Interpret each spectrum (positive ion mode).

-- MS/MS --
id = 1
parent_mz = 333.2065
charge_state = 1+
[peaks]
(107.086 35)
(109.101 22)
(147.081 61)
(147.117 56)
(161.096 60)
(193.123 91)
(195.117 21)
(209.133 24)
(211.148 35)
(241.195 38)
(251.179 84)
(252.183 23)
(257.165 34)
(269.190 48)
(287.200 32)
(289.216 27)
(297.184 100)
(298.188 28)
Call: Ion C20H29O4+, likely [M+H]+ of C20H28O4; structure open. (p = 0.81). Retention time: 201 s.
Peaks: 107.086 = C8H11+; 109.101 = C8H13+; 147.081 = C10H11O+ (C10H18O3 lost); 147.117 = C11H15+ (C9H14O4 lost); 161.096 = C11H13O+ (C9H16O3 lost); 193.123 = C12H17O2+ (C8H12O2 lost); 211.148 = C16H19+ (C4H10O4 lost); 241.195 = C18H25+ (C2H4O4 lost); 251.179 = C19H23+ (CH6O4 lost); 269.190 = C19H25O+ (CH2O2 + H2O lost); 287.200 = C19H27O2+ (CH2O2 lost); 289.216 = C19H29O2+ (CO2 lost); 297.184 = C20H25O2+ (2 H2O lost)
Candidates for C20H28O4 [M+H]+, with the chance of each: CC(C)(O)c1ccc2c(c1)C(O)CC1C(C)(C(=O)O)CCCC21C: 0.19; none of these: 0.81

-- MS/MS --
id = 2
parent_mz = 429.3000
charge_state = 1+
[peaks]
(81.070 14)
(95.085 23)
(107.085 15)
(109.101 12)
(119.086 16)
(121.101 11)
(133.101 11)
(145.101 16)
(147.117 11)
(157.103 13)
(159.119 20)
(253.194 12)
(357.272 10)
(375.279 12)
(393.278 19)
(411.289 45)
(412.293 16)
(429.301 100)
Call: Ion formula C27H41O4+; adduct and structure open. Likely class: Steroids and steroid derivatives. (p = 1.00). Retention time: 229 s.
Peaks: 81.070 = C6H9+; 95.085 = C7H11+; 107.085 = C8H11+; 109.101 = C8H13+; 119.086 = C9H11+; 121.101 = C9H13+; 133.101 = C10H13+; 145.101 = C11H13+; 147.117 = C11H15+; 253.194 = C19H25+ (C8H16O4 lost); 393.278 = C27H37O2+ (2 H2O lost); 411.289 = C27H39O3+ (H2O lost); 429.301 = C27H41O4+ (precursor)

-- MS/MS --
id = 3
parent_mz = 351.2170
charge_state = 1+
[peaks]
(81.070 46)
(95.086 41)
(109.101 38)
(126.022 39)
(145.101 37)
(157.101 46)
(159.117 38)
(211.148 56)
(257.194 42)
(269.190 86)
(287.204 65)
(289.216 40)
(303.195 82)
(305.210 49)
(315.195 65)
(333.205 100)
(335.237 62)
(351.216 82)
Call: Ion C20H31O5+, likely [M+H]+ of C20H30O5; structure open. (p = 0.94). Retention time: 208 s.
Peaks: 81.070 = C6H9+; 95.086 = C7H11+; 109.101 = C8H13+; 145.101 = C11H13+; 157.101 = C12H13+ (C8H18O5 lost); 159.117 = C12H15+ (C8H16O5 lost); 269.190 = C19H25O+ (CH6O4 lost); 289.216 = C19H29O2+ (CH2O3 lost); 303.195 = C19H27O3+ (CH4O2 lost); 305.210 = C19H29O3+ (CH2O2 lost); 315.195 = C20H27O3+ (2 H2O lost); 333.205 = C20H29O4+ (H2O lost); 351.216 = C20H31O5+ (precursor)

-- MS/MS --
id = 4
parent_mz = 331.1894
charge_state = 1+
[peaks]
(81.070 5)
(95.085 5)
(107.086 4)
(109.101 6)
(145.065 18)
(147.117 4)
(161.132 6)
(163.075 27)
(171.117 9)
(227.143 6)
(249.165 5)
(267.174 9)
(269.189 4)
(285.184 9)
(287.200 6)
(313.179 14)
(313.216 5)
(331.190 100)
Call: Ion formula C20H27O4+; adduct and structure open. (p = 0.99). Retention time: 220 s.
Peaks: 81.070 = C6H9+; 95.085 = C7H11+; 107.086 = C8H11+; 109.101 = C8H13+; 145.065 = C10H9O+ (C10H18O3 lost); 147.117 = C11H15+ (C9H12O4 lost); 161.132 = C12H17+ (C8H10O4 lost); 163.075 = C10H11O2+ (C10H16O2 lost); 171.117 = C13H15+ (C7H12O4 lost); 227.143 = C16H19O+ (C4H8O3 lost); 249.165 = C19H21+ (CH6O4 lost); 267.174 = C19H23O+ (CH2O2 + H2O lost); 269.189 = C19H25O+ (CH2O3 lost); 285.184 = C19H25O2+ (CH2O2 lost); 287.200 = C19H27O2+ (CO2 lost); 313.179 = C20H25O3+ (H2O lost); 331.190 = C20H27O4+ (precursor)

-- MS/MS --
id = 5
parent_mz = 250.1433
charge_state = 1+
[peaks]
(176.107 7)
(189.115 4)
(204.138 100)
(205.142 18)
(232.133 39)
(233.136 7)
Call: Ion formula C14H20NO3+; adduct and structure open. (p = 1.00). Retention time: 219 s.
Peaks: 176.107 = C11H14NO+ (C3H6O2 lost); 204.138 = C13H18NO+ (CH2O2 lost); 232.133 = C14H18NO2+ (H2O lost)

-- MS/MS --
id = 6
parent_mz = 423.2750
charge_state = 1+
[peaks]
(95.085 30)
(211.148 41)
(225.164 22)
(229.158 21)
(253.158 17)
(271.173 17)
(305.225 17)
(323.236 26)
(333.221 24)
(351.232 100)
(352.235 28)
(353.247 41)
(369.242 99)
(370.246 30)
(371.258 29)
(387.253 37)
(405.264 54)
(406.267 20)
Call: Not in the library, but it fragments like 3-alpha-7-beta-12-keto (CC(CCC(=O)O)C1CCC2C3C(O)CC4CC(O)CCC4(C)C3CC(=O)C12C) offset by +15.9949 = +O. Likely C24H38O6, observed as [M+H]+. The formula is firmer than the structure. Retention time: 210 s.
Peaks: 95.085 = C7H11+; 211.148 = C16H19+; 225.164 = C17H21+ (C7H18O6 lost); 229.158 = C16H21O+ (C8H18O5 lost); 323.236 = C23H31O+ (CH8O5 lost); 333.221 = C24H29O+ (H10O5 lost); 351.232 = C24H31O2+ (H8O4 lost); 369.242 = C24H33O3+ (3 H2O lost); 387.253 = C24H35O4+ (2 H2O lost); 405.264 = C24H37O5+ (H2O lost)

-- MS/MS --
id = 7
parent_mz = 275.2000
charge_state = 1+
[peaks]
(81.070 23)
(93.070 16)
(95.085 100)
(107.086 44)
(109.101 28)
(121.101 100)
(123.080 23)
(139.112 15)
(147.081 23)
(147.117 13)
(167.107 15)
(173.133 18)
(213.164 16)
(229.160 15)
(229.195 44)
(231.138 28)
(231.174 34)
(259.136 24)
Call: Ion formula C18H27O2+; adduct and structure open. (p = 1.00). Retention time: 221 s.
Peaks: 81.070 = C6H9+ (C12H18O2 lost); 93.070 = C7H9+ (C11H18O2 lost); 95.085 = C7H11+ (C11H16O2 lost); 107.086 = C8H11+ (C10H16O2 lost); 109.101 = C8H13+ (C10H14O2 lost); 121.101 = C9H13+ (C9H14O2 lost); 123.080 = C8H11O+ (C10H16O lost); 139.112 = C9H15O+ (C9H12O lost); 147.081 = C10H11O+ (C8H16O lost); 147.117 = C11H15+ (C7H12O2 lost); 167.107 = C10H15O2+ (C8H12 lost); 173.133 = C13H17+ (C5H10O2 lost); 213.164 = C16H21+ (C2H6O2 lost); 229.160 = C16H21O+ (C2H6O lost); 229.195 = C17H25+ (CH2O2 lost); 231.138 = C15H19O2+ (C3H8 lost); 231.174 = C16H23O+ (C2H4O lost)

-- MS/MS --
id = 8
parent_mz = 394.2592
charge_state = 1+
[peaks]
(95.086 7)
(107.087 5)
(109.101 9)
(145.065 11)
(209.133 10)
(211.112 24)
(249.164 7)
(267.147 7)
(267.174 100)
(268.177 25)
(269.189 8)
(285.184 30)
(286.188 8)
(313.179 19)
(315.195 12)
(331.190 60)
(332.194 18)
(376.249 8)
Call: Ion formula C22H36NO5+; adduct and structure open. (p = 0.99). Retention time: 209 s.
Peaks: 95.086 = C7H11+; 107.087 = C8H11+; 109.101 = C8H13+; 145.065 = C10H9O+; 209.133 = C16H17+ (C6H19NO5 lost); 211.112 = C15H15O+ (C7H21NO4 lost); 249.164 = C19H21+ (C3H15NO5 lost); 267.174 = C19H23O+ (C3H13NO4 lost); 269.189 = C19H25O+ (C3H11NO4 lost); 285.184 = C19H25O2+ (C3H11NO3 lost); 313.179 = C20H25O3+ (C2H11NO2 lost); 315.195 = C20H27O3+ (C2H9NO2 lost); 331.190 = C20H27O4+ (C2H9NO lost); 376.249 = C22H34NO4+ (H2O lost)

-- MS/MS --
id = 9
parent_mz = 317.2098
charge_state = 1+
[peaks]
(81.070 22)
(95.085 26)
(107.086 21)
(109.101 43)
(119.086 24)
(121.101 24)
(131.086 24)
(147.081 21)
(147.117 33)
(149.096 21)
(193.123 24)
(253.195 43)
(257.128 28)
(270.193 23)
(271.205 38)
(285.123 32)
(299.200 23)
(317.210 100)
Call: Ion C20H29O3+, likely [M+H]+ of C20H28O3; structure open. (p = 0.70). Retention time: 216 s.
Peaks: 81.070 = C6H9+; 95.085 = C7H11+; 107.086 = C8H11+; 109.101 = C8H13+; 119.086 = C9H11+ (C11H18O3 lost); 121.101 = C9H13+ (C11H16O3 lost); 131.086 = C10H11+ (C10H18O3 lost); 147.081 = C10H11O+ (C10H18O2 lost); 147.117 = C11H15+ (C9H14O3 lost); 149.096 = C10H13O+ (C10H16O2 lost); 193.123 = C12H17O2+ (C8H12O lost); 253.195 = C19H25+ (CH2O2 + H2O lost); 271.205 = C19H27O+ (CH2O2 lost); 299.200 = C20H27O2+ (H2O lost); 317.210 = C20H29O3+ (precursor)
Candidates for C20H28O3 [M+H]+, with the chance of each: C=C1C(=O)C23CCC1CC2C1(C)CCCC(C)(C(=O)O)C1CC3: 0.07; C=C1C(=O)C23CCC4C(C)(C(=O)O)CCCC4(C)C2CCC1C3: 0.04; none of these: 0.89

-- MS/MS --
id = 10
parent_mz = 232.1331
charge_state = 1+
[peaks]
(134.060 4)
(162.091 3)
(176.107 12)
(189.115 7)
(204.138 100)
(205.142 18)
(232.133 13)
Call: Ion formula C14H18NO2+; adduct and structure open. (p = 1.00). Retention time: 219 s.
Peaks: 176.107 = C11H14NO+ (C3H4O lost); 204.138 = C13H18NO+ (CO lost); 232.133 = C14H18NO2+ (precursor)

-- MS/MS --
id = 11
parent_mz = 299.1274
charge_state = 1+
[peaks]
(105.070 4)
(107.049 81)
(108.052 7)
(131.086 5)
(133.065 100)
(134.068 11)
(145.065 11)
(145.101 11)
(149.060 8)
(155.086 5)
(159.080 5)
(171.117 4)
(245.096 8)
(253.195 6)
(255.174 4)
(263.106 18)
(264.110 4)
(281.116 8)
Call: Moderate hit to Enterolactone, C(c1cccc(O)c1)C1C(=O)OCC1Cc1cccc(O)c1; C18H18O4 as [M+H]+. The formula is firmer than the structure. Retention time: 227 s.
Peaks: 105.070 = C8H9+ (C10H10O4 lost); 107.049 = C7H7O+ (C11H12O3 lost); 133.065 = C9H9O+ (C9H10O3 lost); 145.065 = C10H9O+ (C8H10O3 lost); 149.060 = C9H9O2+ (C9H10O2 lost); 159.080 = C11H11O+ (C7H8O3 lost); 245.096 = C18H13O+ (3 H2O lost); 263.106 = C18H15O2+ (2 H2O lost); 281.116 = C18H17O3+ (H2O lost)

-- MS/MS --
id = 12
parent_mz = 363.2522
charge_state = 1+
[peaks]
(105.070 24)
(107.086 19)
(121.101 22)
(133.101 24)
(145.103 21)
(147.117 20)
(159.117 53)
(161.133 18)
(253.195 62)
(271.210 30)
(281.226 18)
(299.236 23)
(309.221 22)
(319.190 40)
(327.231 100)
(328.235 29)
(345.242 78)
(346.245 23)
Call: Ion formula C22H35O4+; adduct and structure open. (p = 1.00). Retention time: 218 s.
Peaks: 105.070 = C8H9+; 107.086 = C8H11+; 121.101 = C9H13+; 133.101 = C10H13+; 147.117 = C11H15+; 159.117 = C12H15+; 161.133 = C12H17+; 253.195 = C19H25+ (C3H10O4 lost); 281.226 = C21H29+ (CH6O4 lost); 299.236 = C21H31O+ (CH2O2 + H2O lost); 309.221 = C22H29O+ (3 H2O lost); 319.190 = C19H27O4+ (C3H8 lost); 327.231 = C22H31O2+ (2 H2O lost); 345.242 = C22H33O3+ (H2O lost)

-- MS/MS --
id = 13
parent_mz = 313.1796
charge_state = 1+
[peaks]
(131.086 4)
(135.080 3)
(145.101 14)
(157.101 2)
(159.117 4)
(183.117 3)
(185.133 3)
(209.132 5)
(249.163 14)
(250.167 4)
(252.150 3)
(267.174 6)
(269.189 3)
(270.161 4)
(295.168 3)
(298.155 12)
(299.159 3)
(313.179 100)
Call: Ion formula C20H25O3+; adduct and structure open. (p = 1.00). Retention time: 220 s.
Peaks: 131.086 = C10H11+ (C10H14O3 lost); 135.080 = C9H11O+ (C11H14O2 lost); 145.101 = C11H13+ (C9H12O3 lost); 157.101 = C12H13+ (C8H12O3 lost); 159.117 = C12H15+ (C8H10O3 lost); 183.117 = C14H15+ (C6H10O3 lost); 185.133 = C14H17+ (C6H8O3 lost); 209.132 = C16H17+ (C4H8O3 lost); 249.163 = C19H21+ (CH2O2 + H2O lost); 267.174 = C19H23O+ (CH2O2 lost); 269.189 = C19H25O+ (CO2 lost); 295.168 = C20H23O2+ (H2O lost); 313.179 = C20H25O3+ (precursor)

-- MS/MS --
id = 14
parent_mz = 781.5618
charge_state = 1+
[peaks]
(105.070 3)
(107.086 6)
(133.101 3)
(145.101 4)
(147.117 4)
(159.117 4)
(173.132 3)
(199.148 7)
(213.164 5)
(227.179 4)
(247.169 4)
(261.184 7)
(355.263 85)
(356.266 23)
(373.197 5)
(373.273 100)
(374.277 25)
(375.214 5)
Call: Ion formula C48H77O8+; adduct and structure open. (p = 1.00). Retention time: 226 s.
Peaks: 107.086 = C8H11+; 199.148 = C15H19+; 213.164 = C16H21+; 247.169 = C16H23O2+; 261.184 = C17H25O2+; 355.263 = C24H35O2+; 373.197 = C29H25+; 373.273 = C24H37O3+; 375.214 = C22H31O5+

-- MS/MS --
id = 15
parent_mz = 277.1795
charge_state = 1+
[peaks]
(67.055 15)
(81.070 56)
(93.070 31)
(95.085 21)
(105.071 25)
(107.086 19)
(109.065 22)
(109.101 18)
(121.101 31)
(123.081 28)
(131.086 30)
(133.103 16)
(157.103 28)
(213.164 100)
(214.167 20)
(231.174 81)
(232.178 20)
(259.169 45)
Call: Level 3: related to the [M+H-H2O]+ ion of a known compound, C=C1CCC2C(C)(C(=O)O)CCCC2(C)C1CCC(=CCO)CO, with -C3H6 (-42.0470 Da). That gives C17H25O3+. Treat the relationship as a lead only. Retention time: 214 s.
Peaks: 67.055 = C5H7+; 81.070 = C6H9+ (C11H16O3 lost); 93.070 = C7H9+ (C10H16O3 lost); 95.085 = C7H11+ (C10H14O3 lost); 105.071 = C8H9+ (C9H16O3 lost); 107.086 = C8H11+ (C9H14O3 lost); 109.065 = C7H9O+ (C10H16O2 lost); 109.101 = C8H13+ (C9H12O3 lost); 121.101 = C9H13+ (C8H12O3 lost); 123.081 = C8H11O+ (C9H14O2 lost); 131.086 = C10H11+ (C7H14O3 lost); 213.164 = C16H21+ (CH2O2 + H2O lost); 231.174 = C16H23O+ (CH2O2 lost); 259.169 = C17H23O2+ (H2O lost)

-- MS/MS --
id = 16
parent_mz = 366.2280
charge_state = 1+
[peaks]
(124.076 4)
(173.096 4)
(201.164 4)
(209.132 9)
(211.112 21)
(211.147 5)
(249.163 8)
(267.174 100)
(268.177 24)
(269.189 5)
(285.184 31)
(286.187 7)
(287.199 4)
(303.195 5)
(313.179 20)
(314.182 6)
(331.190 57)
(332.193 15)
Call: Ion C20H32NO5+, likely [M+NH4]+ of C20H28O5; structure open. (p = 0.94). Retention time: 210 s.
Peaks: 173.096 = C12H13O+ (C8H19NO4 lost); 201.164 = C15H21+ (C5H11NO5 lost); 249.163 = C19H21+ (CH11NO5 lost); 267.174 = C19H23O+ (CH9NO4 lost); 269.189 = C19H25O+ (CH7NO4 lost); 285.184 = C19H25O2+ (CH7NO3 lost); 287.199 = C19H27O2+ (CH5NO3 lost); 303.195 = C19H27O3+ (CH5NO2 lost); 313.179 = C20H25O3+ (2 H2O + NH3 lost); 331.190 = C20H27O4+ (H2O + NH3 lost)

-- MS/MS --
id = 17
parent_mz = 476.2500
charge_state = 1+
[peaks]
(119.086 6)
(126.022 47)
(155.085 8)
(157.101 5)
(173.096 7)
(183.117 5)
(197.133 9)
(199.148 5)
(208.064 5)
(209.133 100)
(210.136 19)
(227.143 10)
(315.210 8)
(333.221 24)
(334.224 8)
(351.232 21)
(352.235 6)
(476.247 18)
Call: Ion formula C26H38NO5S+; adduct and structure open. (p = 0.95). Retention time: 214 s.
Peaks: 119.086 = C9H11+; 126.022 = C2H8NO3S+; 155.085 = C12H11+; 157.101 = C12H13+; 173.096 = C12H13O+; 183.117 = C14H15+; 197.133 = C15H17+; 199.148 = C15H19+; 208.064 = C7H14NO4S+; 209.133 = C16H17+; 227.143 = C16H19O+; 315.210 = C24H27+ (C2H11NO5S lost); 333.221 = C24H29O+ (C2H9NO4S lost); 351.232 = C24H31O2+ (C2H7NO3S lost); 476.247 = C26H38NO5S+ (precursor)

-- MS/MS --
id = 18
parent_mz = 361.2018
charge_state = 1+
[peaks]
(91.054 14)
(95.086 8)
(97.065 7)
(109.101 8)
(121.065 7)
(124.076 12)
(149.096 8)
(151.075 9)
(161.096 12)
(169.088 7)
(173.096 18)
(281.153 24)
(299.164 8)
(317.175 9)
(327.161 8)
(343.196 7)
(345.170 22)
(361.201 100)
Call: Ion formula C21H29O5+; adduct and structure open. (p = 0.99). Retention time: 209 s.
Peaks: 91.054 = C7H7+; 95.086 = C7H11+; 97.065 = C6H9O+; 109.101 = C8H13+; 121.065 = C8H9O+; 149.096 = C10H13O+; 151.075 = C9H11O2+; 161.096 = C11H13O+; 173.096 = C12H13O+ (C9H16O4 lost); 281.153 = C19H21O2+ (C2H8O3 lost); 299.164 = C19H23O3+ (C2H6O2 lost); 317.175 = C19H25O4+ (C2H4O lost); 327.161 = C20H23O4+ (CH6O lost); 345.170 = C20H25O5+ (CH4 lost); 361.201 = C21H29O5+ (precursor)
Candidates for C21H28O5 [M+H]+, with the chance of each: CC12OCC3OC4=C5CC=C6CC(O)C(O)CC6(C)C5CCC4(CO1)C32: 0.06; CC12CCC(=O)C=C1CCC1C2C(O)CC2(C)C1CC1OC12C(=O)CO: 0.03; Aldosterone, CC12CCC(=O)C=C1CCC1C2C(O)CC2(C=O)C(C(=O)CO)CCC12: 0.03; none of these: 0.88

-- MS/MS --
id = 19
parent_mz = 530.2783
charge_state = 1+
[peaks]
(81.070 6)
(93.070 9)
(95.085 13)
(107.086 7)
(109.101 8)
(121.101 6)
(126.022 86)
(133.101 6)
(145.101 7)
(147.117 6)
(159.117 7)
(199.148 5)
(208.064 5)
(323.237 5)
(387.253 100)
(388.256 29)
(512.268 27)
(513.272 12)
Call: Level 3: related to the [M+H]+ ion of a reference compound, CC(CCC(=O)NCCS(=O)(=O)O)C1CCC2C3C=CC4CC(=O)CCC4(C)C3CC(O)C12C, with +H2O2 (+34.0055 Da). So [M+H]+ of C26H43NO8S. The link is tentative. Retention time: 205 s.
Peaks: 81.070 = C6H9+; 93.070 = C7H9+; 95.085 = C7H11+; 107.086 = C8H11+; 109.101 = C8H13+; 121.101 = C9H13+; 126.022 = C2H8NO3S+; 133.101 = C10H13+; 145.101 = C11H13+; 147.117 = C11H15+; 159.117 = C12H15+; 199.148 = C15H19+; 208.064 = C7H14NO4S+; 387.253 = C24H35O4+ (C2H9NO4S lost); 512.268 = C26H42NO7S+ (H2O lost)

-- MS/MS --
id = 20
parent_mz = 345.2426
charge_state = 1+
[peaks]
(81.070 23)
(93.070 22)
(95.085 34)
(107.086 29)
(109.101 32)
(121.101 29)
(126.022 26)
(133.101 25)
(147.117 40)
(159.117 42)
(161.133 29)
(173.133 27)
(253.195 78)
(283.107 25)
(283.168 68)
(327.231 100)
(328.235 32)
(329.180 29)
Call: Ion formula C22H33O3+; adduct and structure open. (p = 1.00). Retention time: 214 s.
Peaks: 81.070 = C6H9+; 93.070 = C7H9+; 95.085 = C7H11+; 107.086 = C8H11+; 109.101 = C8H13+; 121.101 = C9H13+; 133.101 = C10H13+; 147.117 = C11H15+ (C11H18O3 lost); 159.117 = C12H15+ (C10H18O3 lost); 161.133 = C12H17+ (C10H16O3 lost); 173.133 = C13H17+ (C9H16O3 lost); 253.195 = C19H25+ (C3H8O3 lost); 283.168 = C19H23O2+ (C3H10O lost); 327.231 = C22H31O2+ (H2O lost)

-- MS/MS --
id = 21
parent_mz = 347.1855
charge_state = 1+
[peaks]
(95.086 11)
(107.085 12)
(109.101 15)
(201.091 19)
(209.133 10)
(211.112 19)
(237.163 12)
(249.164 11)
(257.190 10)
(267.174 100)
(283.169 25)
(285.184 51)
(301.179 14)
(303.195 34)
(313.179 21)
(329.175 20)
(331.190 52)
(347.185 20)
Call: Ion formula C20H27O5+; adduct and structure open. (p = 1.00). Retention time: 211 s.
Peaks: 95.086 = C7H11+; 107.085 = C8H11+; 109.101 = C8H13+; 201.091 = C13H13O2+ (C7H14O3 lost); 209.133 = C16H17+ (C4H10O5 lost); 211.112 = C15H15O+ (C5H12O4 lost); 237.163 = C18H21+ (C2H6O5 lost); 249.164 = C19H21+ (CH6O5 lost); 257.190 = C18H25O+ (C2H2O4 lost); 267.174 = C19H23O+ (CH4O4 lost); 283.169 = C19H23O2+ (CH2O2 + H2O lost); 285.184 = C19H25O2+ (CH2O3 lost); 301.179 = C19H25O3+ (CH2O2 lost); 303.195 = C19H27O3+ (CO2 lost); 329.175 = C20H25O4+ (H2O lost); 347.185 = C20H27O5+ (precursor)

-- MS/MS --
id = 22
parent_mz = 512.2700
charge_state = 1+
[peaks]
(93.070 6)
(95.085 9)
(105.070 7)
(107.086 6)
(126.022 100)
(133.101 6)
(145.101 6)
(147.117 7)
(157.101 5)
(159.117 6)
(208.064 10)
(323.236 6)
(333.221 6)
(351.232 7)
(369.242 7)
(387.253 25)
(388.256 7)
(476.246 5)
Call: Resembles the [M+H-2H2O]+ spectrum of taurohyocholic acid (CC(CCC(=O)NCCS(=O)(=O)O)C1CCC2C3C(O)C(O)C4CC(O)CCC4(C)C3CCC12C, m/z 480.2778); the precursor differs by +O2. That gives C26H42NO7S+. Likely change: two more oxygens. The scaffold is a hypothesis. Co-elutes with scan 19, which gives this ion as a fragment: possibly formed in the source. Retention time: 204 s.
Peaks: 93.070 = C7H9+; 95.085 = C7H11+; 105.070 = C8H9+; 107.086 = C8H11+; 126.022 = C2H8NO3S+; 133.101 = C10H13+; 145.101 = C11H13+; 147.117 = C11H15+; 157.101 = C12H13+; 159.117 = C12H15+; 208.064 = C7H14NO4S+; 351.232 = C24H31O2+ (C2H11NO5S lost); 369.242 = C24H33O3+ (C2H9NO4S lost); 387.253 = C24H35O4+ (C2H7NO3S lost)

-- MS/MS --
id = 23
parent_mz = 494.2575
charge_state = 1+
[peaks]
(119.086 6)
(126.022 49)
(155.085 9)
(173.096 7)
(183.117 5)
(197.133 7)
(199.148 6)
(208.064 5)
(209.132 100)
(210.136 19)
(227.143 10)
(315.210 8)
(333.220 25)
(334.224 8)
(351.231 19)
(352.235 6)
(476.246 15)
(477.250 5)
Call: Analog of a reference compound (CC(CCC(=O)NCCS(=O)(=O)O)C1CCC2C3C=CC4CC(=O)CCC4(C)C3CC(O)C12C); mass difference -2.0157, -H2. So [M+H]+ of C26H39NO6S. The formula is firmer than the structure. Retention time: 214 s.
Peaks: 119.086 = C9H11+; 126.022 = C2H8NO3S+; 155.085 = C12H11+; 173.096 = C12H13O+; 183.117 = C14H15+; 197.133 = C15H17+; 199.148 = C15H19+; 208.064 = C7H14NO4S+; 209.132 = C16H17+; 227.143 = C16H19O+; 315.210 = C24H27+ (C2H13NO6S lost); 333.220 = C24H29O+ (C2H11NO5S lost); 351.231 = C24H31O2+ (C2H9NO4S lost); 476.246 = C26H38NO5S+ (H2O lost)

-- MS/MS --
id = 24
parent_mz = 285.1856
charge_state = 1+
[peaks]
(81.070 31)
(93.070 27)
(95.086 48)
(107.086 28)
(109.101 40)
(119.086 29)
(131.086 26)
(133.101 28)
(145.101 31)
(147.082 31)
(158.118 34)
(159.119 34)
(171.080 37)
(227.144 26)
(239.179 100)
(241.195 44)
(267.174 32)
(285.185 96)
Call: Ion formula C19H25O2+; adduct and structure open. (p = 1.00). Retention time: 215 s.
Peaks: 81.070 = C6H9+; 93.070 = C7H9+ (C12H16O2 lost); 95.086 = C7H11+ (C12H14O2 lost); 107.086 = C8H11+ (C11H14O2 lost); 109.101 = C8H13+ (C11H12O2 lost); 119.086 = C9H11+ (C10H14O2 lost); 131.086 = C10H11+ (C9H14O2 lost); 133.101 = C10H13+ (C9H12O2 lost); 145.101 = C11H13+ (C8H12O2 lost); 171.080 = C12H11O+ (C7H14O lost); 227.144 = C16H19O+ (C3H6O lost); 239.179 = C18H23+ (CH2O2 lost); 241.195 = C18H25+ (CO2 lost); 267.174 = C19H23O+ (H2O lost); 285.185 = C19H25O2+ (precursor)

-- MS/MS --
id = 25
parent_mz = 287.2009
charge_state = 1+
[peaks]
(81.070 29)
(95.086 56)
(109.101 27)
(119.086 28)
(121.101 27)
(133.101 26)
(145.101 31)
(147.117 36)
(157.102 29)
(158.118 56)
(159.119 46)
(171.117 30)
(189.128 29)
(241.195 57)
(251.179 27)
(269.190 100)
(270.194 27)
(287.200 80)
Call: Ion formula C19H27O2+; adduct and structure open. (p = 1.00). Retention time: 211 s.
Peaks: 81.070 = C6H9+; 95.086 = C7H11+ (C12H16O2 lost); 109.101 = C8H13+ (C11H14O2 lost); 119.086 = C9H11+ (C10H16O2 lost); 121.101 = C9H13+ (C10H14O2 lost); 133.101 = C10H13+ (C9H14O2 lost); 145.101 = C11H13+ (C8H14O2 lost); 147.117 = C11H15+ (C8H12O2 lost); 157.102 = C12H13+ (C7H14O2 lost); 171.117 = C13H15+ (C6H12O2 lost); 189.128 = C13H17O+ (C6H10O lost); 241.195 = C18H25+ (CH2O2 lost); 251.179 = C19H23+ (2 H2O lost); 269.190 = C19H25O+ (H2O lost); 287.200 = C19H27O2+ (precursor)
Candidates for C19H26O2 [M+H]+, with the chance of each: CC12CCC3C(CC=C4CCCCC43C)C1CC(=O)C2=O: 0.06; CC12CCC3C(CC=C4CCCC(=O)C43C)C1CCC2=O: 0.04; none of these: 0.90

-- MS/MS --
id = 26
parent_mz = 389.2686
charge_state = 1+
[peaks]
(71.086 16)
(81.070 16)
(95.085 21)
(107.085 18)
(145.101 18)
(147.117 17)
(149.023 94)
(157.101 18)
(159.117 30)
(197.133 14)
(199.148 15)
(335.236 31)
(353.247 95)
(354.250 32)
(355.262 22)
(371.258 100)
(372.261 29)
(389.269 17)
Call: Ion formula C24H37O4+; adduct and structure open. Likely class: Steroids and steroid derivatives. May be an in-source fragment. (p = 1.00). Retention time: 221 s.
Peaks: 71.086 = C5H11+; 81.070 = C6H9+; 95.085 = C7H11+; 107.085 = C8H11+; 145.101 = C11H13+; 147.117 = C11H15+; 149.023 = C8H5O3+; 157.101 = C12H13+; 159.117 = C12H15+; 197.133 = C15H17+ (C9H20O4 lost); 199.148 = C15H19+ (C9H18O4 lost); 335.236 = C24H31O+ (3 H2O lost); 353.247 = C24H33O2+ (2 H2O lost); 371.258 = C24H35O3+ (H2O lost); 389.269 = C24H37O4+ (precursor)

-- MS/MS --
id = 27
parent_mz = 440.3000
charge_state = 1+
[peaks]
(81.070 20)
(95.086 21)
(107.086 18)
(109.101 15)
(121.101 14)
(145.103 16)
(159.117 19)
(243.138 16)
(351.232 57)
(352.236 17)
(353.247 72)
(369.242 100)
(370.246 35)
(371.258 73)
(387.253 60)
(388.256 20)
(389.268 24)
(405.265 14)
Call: Ion C24H42NO6+, likely [M+NH4]+ of C24H38O6; structure open. Likely class: Steroids and steroid derivatives. (p = 0.92). Retention time: 229 s.
Peaks: 81.070 = C6H9+; 95.086 = C7H11+; 107.086 = C8H11+; 109.101 = C8H13+; 121.101 = C9H13+; 159.117 = C12H15+; 351.232 = C24H31O2+ (H11NO4 lost); 369.242 = C24H33O3+ (H9NO3 lost); 387.253 = C24H35O4+ (2 H2O + NH3 lost); 405.265 = C24H37O5+ (H2O + NH3 lost)

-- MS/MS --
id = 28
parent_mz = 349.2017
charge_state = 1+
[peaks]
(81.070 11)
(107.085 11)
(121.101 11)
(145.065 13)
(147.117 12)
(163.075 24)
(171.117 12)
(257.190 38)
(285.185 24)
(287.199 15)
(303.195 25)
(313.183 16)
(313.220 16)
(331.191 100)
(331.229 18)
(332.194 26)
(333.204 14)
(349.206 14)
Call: Ion C20H29O5+, likely [M+H]+ of C20H28O5; structure open. (p = 0.89). Retention time: 222 s.
Peaks: 81.070 = C6H9+; 107.085 = C8H11+; 121.101 = C9H13+; 145.065 = C10H9O+; 147.117 = C11H15+; 163.075 = C10H11O2+ (C10H18O3 lost); 171.117 = C13H15+ (C7H14O5 lost); 257.190 = C18H25O+ (C2H4O4 lost); 285.185 = C19H25O2+ (CH2O2 + H2O lost); 287.199 = C19H27O2+ (CH2O3 lost); 303.195 = C19H27O3+ (CH2O2 lost); 331.191 = C20H27O4+ (H2O lost)

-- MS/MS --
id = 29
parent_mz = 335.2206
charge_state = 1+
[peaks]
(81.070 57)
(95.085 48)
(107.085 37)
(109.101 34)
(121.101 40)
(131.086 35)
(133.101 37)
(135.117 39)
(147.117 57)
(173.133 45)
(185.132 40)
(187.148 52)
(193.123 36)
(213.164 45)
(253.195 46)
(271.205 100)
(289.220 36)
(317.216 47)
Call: Ion C20H31O4+, likely [M+H]+ of C20H30O4; structure open. (p = 0.93). Retention time: 223 s.
Peaks: 81.070 = C6H9+; 95.085 = C7H11+; 107.085 = C8H11+; 109.101 = C8H13+; 121.101 = C9H13+; 131.086 = C10H11+; 133.101 = C10H13+; 135.117 = C10H15+; 147.117 = C11H15+ (C9H16O4 lost); 173.133 = C13H17+ (C7H14O4 lost); 185.132 = C14H17+ (C6H14O4 lost); 187.148 = C14H19+ (C6H12O4 lost); 193.123 = C12H17O2+ (C8H14O2 lost); 213.164 = C16H21+ (C4H10O4 lost); 253.195 = C19H25+ (CH6O4 lost); 271.205 = C19H27O+ (CH2O2 + H2O lost)
Candidates for C20H30O4 [M+H]+, with the chance of each: C=CC1(C)CC(O)C2(CCC3C(C)(C(=O)O)CCCC3(C)C2=O)C1: 0.24; CC1(C(=O)O)CCCC2(C)C3CCC4CC3(CCC12)CC4C(=O)O: 0.09; Agathic acid, C=C1CCC2C(C)(C(=O)O)CCCC2(C)C1CCC(C)=CC(=O)O: 0.07; none of these: 0.60

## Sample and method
Species: Mus musculus
Instrument: Q Exactive
Study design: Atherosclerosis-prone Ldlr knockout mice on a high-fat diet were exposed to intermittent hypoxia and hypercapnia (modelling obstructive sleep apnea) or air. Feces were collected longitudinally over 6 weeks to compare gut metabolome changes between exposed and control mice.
This injection: treatment: intermittent hypoxia and hypercapnia; genotype: Ldlr knockout; time: age 14.5 weeks; health: obstructive sleep apnea model; medium: high-fat diet; method: RPLC positive mode Q Exactive; material: feces
Study: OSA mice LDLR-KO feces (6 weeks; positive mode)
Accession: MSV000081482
